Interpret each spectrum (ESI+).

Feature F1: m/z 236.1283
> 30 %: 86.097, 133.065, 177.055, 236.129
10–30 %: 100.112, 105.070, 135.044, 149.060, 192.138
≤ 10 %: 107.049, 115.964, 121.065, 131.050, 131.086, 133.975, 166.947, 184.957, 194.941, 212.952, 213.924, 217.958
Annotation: Ion formula C13H18NO3+; adduct and structure open. (p = 0.94). Retention time: 442 s.
Peaks:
  236.129 precursor
  192.138 C12H18NO+ loss of CO2
  177.055 C10H9O3+ loss of C3H9N
  149.060 C9H9O2+ loss of C4H9NO
  135.044 C8H7O2+
  133.065 C9H9O+
  131.086 C10H11+
  131.050 C9H7O+
  105.070 C8H9+
  100.112 C6H14N+
  86.097 C5H12N+

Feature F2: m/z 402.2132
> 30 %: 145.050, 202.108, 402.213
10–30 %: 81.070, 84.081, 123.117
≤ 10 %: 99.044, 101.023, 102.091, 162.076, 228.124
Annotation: C19H32NO8+; most likely C19H31NO8 as [M+H]+. No structure assigned. Likely class: Carboxylic acids and derivatives. (p = 0.97). Retention time: 459 s.
Peaks:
  402.213 precursor
  228.124 C11H18NO4+
  202.108 C9H16NO4+
  162.076 C6H12NO4+
  145.050 C6H9O4+
  123.117 C9H15+
  102.091 C5H12NO+
  101.023 C4H5O3+
  99.044 C5H7O2+
  84.081 C5H10N+
  81.070 C6H9+
Ranked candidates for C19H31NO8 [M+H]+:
  CC1(C)CC(OC(=O)CCC(=O)O)CC(C)(C)N1CCOC(=O)CCC(=O)O (in silico) (0.22)
  not listed (0.78)

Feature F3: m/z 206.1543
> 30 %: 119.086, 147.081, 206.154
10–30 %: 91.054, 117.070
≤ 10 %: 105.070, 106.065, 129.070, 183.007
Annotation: Ion formula C13H20NO+; adduct and structure open. (p = 0.99). Retention time: 460 s.
Peaks:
  206.154 precursor
  147.081 C10H11O+ loss of C3H9N
  119.086 C9H11+ loss of C4H9NO
  117.070 C9H9+ loss of C4H11NO
  106.065 C7H8N+
  105.070 C8H9+
  91.054 C7H7+

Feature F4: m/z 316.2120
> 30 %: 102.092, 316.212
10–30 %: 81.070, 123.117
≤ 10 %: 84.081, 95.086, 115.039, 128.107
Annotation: C16H30NO5+; most likely C16H29NO5 as [M+H]+. No structure assigned. Likely class: Fatty Acyls. (p = 0.91). Retention time: 461 s.
Peaks:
  316.212 precursor
  128.107 C7H14NO+
  123.117 C9H15+
  115.039 C5H7O3+
  102.092 C5H12NO+
  84.081 C5H10N+
  81.070 C6H9+
Ranked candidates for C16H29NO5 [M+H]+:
  COC(=O)CCC(=O)OCCN1C(C)(C)CC(O)CC1(C)C (0.11)
  CC1(C)CC(OC(=O)CCCC(=O)O)CC(C)(C)N1CCO (in silico) (0.03)
  COC(=O)CCC(=O)OC1CC(C)(C)N(CCO)C(C)(C)C1 (in silico) (0.03)
  not listed (0.83)

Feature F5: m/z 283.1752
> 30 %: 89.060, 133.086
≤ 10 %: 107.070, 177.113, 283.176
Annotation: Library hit: Hexaethylene glycol; C12H26O7; [M+H]+; OCCOCCOCCOCCOCCOCCO. Belongs to Organic oxygen compounds / Organooxygen compounds. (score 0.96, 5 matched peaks). Retention time: 471 s.
Peaks:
  283.176 precursor
  177.113 C8H17O4+
  133.086 C6H13O3+
  89.060 C4H9O2+

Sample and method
Species named by the depositors: Solanum lycopersicum
Instrument: Q Exactive
Extract: methanol-water (1:1)
Material: soil
Method: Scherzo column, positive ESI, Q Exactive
Project: Tomato Endophyte Positive Mode
Keywords: Tomato, Endophyte
